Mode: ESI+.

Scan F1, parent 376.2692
strong (>30%): 90.0551 [C3H8NO2+] 340.2484 [C19H34NO4+]
medium (5-30%): 251.2008 [C16H27O2+] 308.2220 [C18H30NO3+] 280.2274 [C17H30NO2+] 322.2381 [C19H32NO3+] 109.1013 [C8H13+] 233.1900 [C16H25O+] 95.0856 [C7H11+] 215.1797 [C16H23+] 358.1290 358.1630 121.1014 [C9H13+] 330.1394 281.1024 81.0700 [C6H9+] 344.1136 316.1192
Assignment: Ion C19H38NO6+, likely [M+H]+ of C19H37NO6; structure open. tR 842 s.

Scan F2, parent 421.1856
strong (>30%): 421.1877 [C22H29O8+ (precursor)] 403.1757 [C22H27O7+] 403.1394 357.1694 [C21H25O5+] 375.1437 [C20H23O7+] 343.1167 297.1124 315.1225 [C18H19O5+] 385.1633 343.1525 325.1431 [C20H21O4+] 375.1794 [C21H27O6+] 357.1314 255.1014 [C16H15O3+] 361.1261 297.1488 [C19H21O3+] 329.1381 [C19H21O5+] 389.1241
Assignment: Ion C22H29O8+, likely [M+H]+ of C22H28O8; structure open. tR 843 s.

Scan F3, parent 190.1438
strong (>30%): 95.0856 [C7H11+] 159.1017 [C8H15O3+] 123.0805 [C8H11O+]
medium (5-30%): 141.0911 [C8H13O2+] 173.1174 [C9H17O3+]
weak (<5%): 113.0962 [C7H13O+]
Assignment: Ion formula C9H20NO3+; adduct and structure open. tR 856 s.

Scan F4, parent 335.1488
strong (>30%): 335.1474 [C18H23O6+ (precursor)] 289.1435 [C17H21O4+] 317.1380 [C18H21O5+] 271.1331 [C17H19O3+] 229.1224 [C15H17O2+] 243.1381 [C16H19O2+]
medium (5-30%): 275.1274 [C16H19O4+] 215.1068 [C14H15O2+] 317.1732 187.1117 [C13H15O+] 257.1171 [C16H17O3+] 299.1277 [C18H19O4+] 261.1484 [C16H21O3+] 201.0909 [C13H13O2+] 229.0864 [C14H13O3+] 243.1013 [C15H15O3+] 245.1539 [C16H21O2+] 173.0962 [C12H13O+]
Assignment: Ion formula C18H23O6+; adduct and structure open. tR 858 s.

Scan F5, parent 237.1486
strong (>30%): 237.1487 [C14H21O3+ (precursor)]
medium (5-30%): 159.1170 [C12H15+] 181.0860 [C10H13O3+] 219.1382 [C14H19O2+] 177.1275 [C12H17O+] 163.0754 [C10H11O2+] 177.0911 [C11H13O2+]
weak (<5%): 191.1068 [C12H15O2+] 135.0805 [C9H11O+] 99.0441 [C5H7O2+] 219.1019 137.0598 [C8H9O2+] 149.0964 [C10H13O+] 121.0649 [C8H9O+] 173.1326 [C13H17+] 161.0962 [C11H13O+] 131.0857 [C10H11+] 119.0856 [C9H11+]
Assignment: Ion formula C14H21O3+; adduct and structure open. tR 850 s.

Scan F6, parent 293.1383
strong (>30%): 293.1382 [C16H21O5+ (precursor)] 275.1274 [C16H19O4+] 247.1331 [C15H19O3+] 233.1175 [C14H17O3+]
medium (5-30%): 187.1120 [C13H15O+] 215.1070 [C14H15O2+] 173.0963 [C12H13O+] 229.1225 [C15H17O2+] 233.0812 [C13H13O4+] 219.1019 [C13H15O3+] 205.1223 [C13H17O2+] 215.0703 [C13H11O3+] 201.1275 [C14H17O+] 187.0753 [C12H11O2+] 201.0910 [C13H13O2+] 205.0865 [C12H13O3+] 191.1068 [C12H15O2+] 261.1108
Assignment: Ion formula C16H21O5+; adduct and structure open. tR 845 s.

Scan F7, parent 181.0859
strong (>30%): 105.0336 [C7H5O+]
medium (5-30%): 123.0441 [C7H7O2+] 121.1013 123.0805 [C8H11O+] 135.1169 181.0861 [C10H13O3+ (precursor)] 163.1118 121.0648 [C8H9O+] 163.0755 [C10H11O2+] 93.0700 [C7H9+] 139.1119 107.0856 [C8H11+] 79.0543 [C6H7+]
weak (<5%): 135.0806 [C9H11O+] 95.0492 [C6H7O+] 139.0755 119.0857 109.0648
Assignment: Ion formula C10H13O3+; adduct and structure open. tR 856 s.

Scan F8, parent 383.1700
strong (>30%): 365.1590 [C19H25O7+] 287.1281 [C17H19O4+] 305.1383 [C17H21O5+] 319.1530 245.1174 [C15H17O3+] 333.1329 [C18H21O6+] 347.1495 [C19H23O6+] 305.1025 [C16H17O6+] 291.1232 [C16H19O5+] 315.1229 [C18H19O5+] 301.1436 [C18H21O4+] 259.1334 [C16H19O3+] 231.1020 [C14H15O3+] 337.1273 273.1125 [C16H17O4+] 351.1070 365.1208 217.0859 [C13H13O3+]
Assignment: Ion C19H27O8+, likely [M+H]+ of C19H26O8; structure open. tR 844 s.

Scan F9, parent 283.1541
strong (>30%): 265.1438 [C15H21O4+] 205.0861 [C12H13O3+] 237.1125 [C13H17O4+] 205.1225 [C13H17O2+] 223.0968 [C12H15O4+] 177.0911 [C11H13O2+] 251.0918 283.1539 [C15H23O5+ (precursor)] 233.1174 [C14H17O3+] 163.0754 [C10H11O2+] 177.1277 [C12H17O+] 191.1068 [C12H15O2+] 237.1490 [C14H21O3+] 247.1330 [C15H19O3+] 191.0705 219.1381 [C14H19O2+] 223.1331 [C13H19O3+] 251.1281 [C14H19O4+]
Assignment: Ion formula C15H23O5+; adduct and structure open. tR 849 s.

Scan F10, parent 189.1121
strong (>30%): 83.0856 [C6H11+] 111.0805 [C7H11O+] 189.1122 [C9H17O4+ (precursor)] 157.0861 [C8H13O3+] 139.0755 [C8H11O2+]
medium (5-30%): 143.1068 [C8H15O2+] 55.0545 [C4H7+] 69.0700 [C5H9+] 129.0911 [C7H13O2+] 175.0966 [C8H15O4+]
weak (<5%): 125.0962 [C8H13O+] 93.0700 [C7H9+] 171.1015 121.0648 95.0855
Assignment: Ion formula C9H17O4+; adduct and structure open. tR 846 s.

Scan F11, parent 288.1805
strong (>30%): 114.0915 [C6H12NO+] 256.1545 [C13H22NO4+] 221.1174 [C13H17O3+] 224.1283 [C12H18NO3+] 288.1807 [C14H26NO5+ (precursor)] 206.1177 [C12H16NO2+]
medium (5-30%): 129.0911 [C7H13O2+] 228.1597 [C12H22NO3+] 96.0809 [C6H10N+] 95.0492 [C6H7O+] 253.1437 [C14H21O4+] 146.1176 [C7H16NO2+] 193.1224 [C12H17O2+] 163.0758 111.0442 [C6H7O2+] 203.1067 [C13H15O2+] 195.1018 [C11H15O3+] 178.1229 [C11H16NO+]
Assignment: Ion formula C14H26NO5+; adduct and structure open. tR 853 s.

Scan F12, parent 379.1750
strong (>30%): 379.1756 [C20H27O7+ (precursor)] 361.1646 [C20H25O6+] 361.1279 333.1334 [C18H21O6+] 315.1591 [C19H23O4+] 301.1436 [C18H21O4+] 333.1689 [C19H25O5+] 343.1542 [C20H23O5+] 315.1232 [C18H19O5+] 287.1276 [C17H19O4+] 301.1071 [C17H17O5+] 319.1165 273.1119 [C16H17O4+] 273.1488 [C17H21O3+] 255.1380 [C17H19O2+] 241.1225 [C16H17O2+] 227.1069 [C15H15O2+] 283.1333 [C18H19O3+]
Assignment: Ion C20H27O7+, likely [M+H]+ of C20H26O7; structure open. tR 858 s.

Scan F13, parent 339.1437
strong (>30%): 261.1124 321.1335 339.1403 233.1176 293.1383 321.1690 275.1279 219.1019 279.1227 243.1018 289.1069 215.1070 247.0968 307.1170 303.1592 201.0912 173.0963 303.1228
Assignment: Not annotated. tR 854 s.

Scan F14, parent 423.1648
strong (>30%): 405.1553 [C21H25O8+] 423.1656 [C21H27O9+ (precursor)] 345.1327 [C19H21O6+] 359.1488 [C20H23O6+] 373.1291 [C20H21O7+] 299.1280 [C18H19O4+] 405.1913 285.1125 [C17H17O4+] 313.1436 [C19H21O4+] 377.1585 363.1429 387.1441 [C21H23O7+] 327.1233 [C19H19O5+] 317.1384 [C18H21O5+] 391.1367 387.1797 359.1857 271.1331 [C17H19O3+]
Assignment: Ion C21H27O9+, likely [M+H]+ of C21H26O9; structure open. tR 853 s.

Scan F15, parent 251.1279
strong (>30%): 251.1279 [C14H19O4+ (precursor)] 191.1068 [C12H15O2+] 205.1225 [C13H17O2+] 233.1173 [C14H17O3+] 167.1068 [C10H15O2+] 191.0705 [C11H11O3+]
medium (5-30%): 177.0912 [C11H13O2+] 209.1176 [C12H17O3+] 219.1020 [C13H15O3+] 173.0963 [C12H13O+] 163.0755 [C10H11O2+] 145.1013 [C11H13+] 149.0962 [C10H13O+] 205.0862 [C12H13O3+] 163.1119 [C11H15O+] 167.0704 [C9H11O3+] 233.0815 177.0547 [C10H9O3+]
Assignment: Ion formula C14H19O4+; adduct and structure open. Co-elutes with F9, which gives this ion as a fragment: possibly formed in the source. tR 850 s.

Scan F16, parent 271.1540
strong (>30%): 179.1067 [C11H15O2+] 207.1016 [C12H15O3+] 193.0861 [C11H13O3+] 189.0910 [C12H13O2+] 239.0917 161.0962 [C11H13O+] 179.0703 165.0911 [C10H13O2+] 157.0496 [C7H9O4+] 211.0967 [C11H15O4+] 253.1435 [C14H21O4+] 221.0811 147.0805 [C10H11O+] 235.1331 [C14H19O3+] 239.1279 [C13H19O4+] 151.0755 [C9H11O2+] 221.1174 [C13H17O3+] 161.0599
Assignment: Ion C14H23O5+, likely [M+H]+ of C14H22O5; structure open. tR 843 s.

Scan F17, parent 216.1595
strong (>30%): 181.1223 [C11H17O2+] 121.1012 [C9H13+] 199.1329 [C11H19O3+] 163.1118 [C11H15O+]
medium (5-30%): 119.0856 [C9H11+] 145.1013 [C11H13+] 123.0805 [C8H11O+] 184.1333 [C10H18NO2+] 184.1050 139.1118 [C9H15O+] 135.1168 [C10H15+] 97.0649 [C6H9O+] 166.0945
weak (<5%): 124.0839 105.0699 142.0945 96.0889 95.0856
Assignment: Ion C11H22NO3+, likely [M+NH4]+ of C11H18O3; structure open. tR 843 s.
Candidates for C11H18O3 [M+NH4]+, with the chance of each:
5-(6-oxoheptyl)oxolan-2-one, CC(=O)CCCCCC1CCC(=O)O1 0.30
undecane-2,5,10-trione, CC(=O)CCCCC(=O)CCC(C)=O 0.12
CC(=O)CCCCC1OC(=O)CC1C (in silico) 0.04
not listed 0.54

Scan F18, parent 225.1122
strong (>30%): 179.1068 [C11H15O2+] 165.0912 [C10H13O2+] 207.1017 [C12H15O3+] 161.0962 [C11H13O+] 225.1124 [C12H17O4+ (precursor)] 123.0805 [C8H11O+]
medium (5-30%): 119.0856 147.0806 [C10H11O+] 189.0910 [C12H13O2+] 197.1173 193.0862 207.1381 133.1013 [C10H13+] 151.0755 95.0856 [C7H11+] 105.0699 109.0649 [C7H9O+] 151.1119 [C10H15O+]
Assignment: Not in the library, but it fragments like Hydroxyphenyllactic acid (O=C(O)C(O)Cc1ccc(O)cc1) offset by +42.0470 = +C3H6. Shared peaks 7, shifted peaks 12. Formula C12H16O4, [M+H]+. The formula is firmer than the structure. tR 845 s.

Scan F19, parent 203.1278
strong (>30%): 139.1119 [C9H15O+] 203.1279 [C10H19O4+ (precursor)] 121.1013 [C9H13+]
medium (5-30%): 97.1013 [C7H13+] 81.0700 [C6H9+] 69.0700 [C5H9+] 93.0700 [C7H9+] 111.1169 [C8H15+] 97.0649 [C6H9O+] 149.0963 [C10H13O+] 95.0856 [C7H11+] 131.0856 [C10H11+]
weak (<5%): 83.0492 [C5H7O+] 107.0857 [C8H11+] 161.0963 185.1173 67.0544 [C5H7+] 167.1068
Assignment: Level 2: Sebacic acid | C10H18O4 | [M+H]+ | O=C(O)CCCCCCCCC(=O)O Lipid shorthand: FA 10:1;O2. Belongs to Fatty Acyls. tR 854 s.

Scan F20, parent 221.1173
strong (>30%): 221.1174 [C13H17O3+ (precursor)] 137.0962 [C9H13O+] 163.0754 [C10H11O2+] 161.0962 [C11H13O+]
medium (5-30%): 203.1068 [C13H15O2+] 175.1119 [C12H15O+] 133.1012 [C10H13+] 179.1068 [C11H15O2+] 121.0648 [C8H9O+] 193.1589 193.1225 [C12H17O2+] 161.0599 [C10H9O2+] 165.0912 [C10H13O2+] 95.0856 [C7H11+] 135.0805 [C9H11O+] 175.0755 [C11H11O2+] 147.0805 [C10H11O+] 119.0857 [C9H11+]
Assignment: Ion formula C13H17O3+; adduct and structure open. tR 854 s.

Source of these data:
Listed for the study as a whole: Synechococcus, environmental samples
Mass spectrometer: Q Exactive HF
Preparation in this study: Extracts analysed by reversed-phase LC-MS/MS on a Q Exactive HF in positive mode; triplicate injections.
Material: marine dissolved organic matter
Method: positive mode LC-MS/MS, Q Exactive HF
Title: DOM Interlab-LCMS 2021 - Lab24
Keywords: InterLab Study, DOM
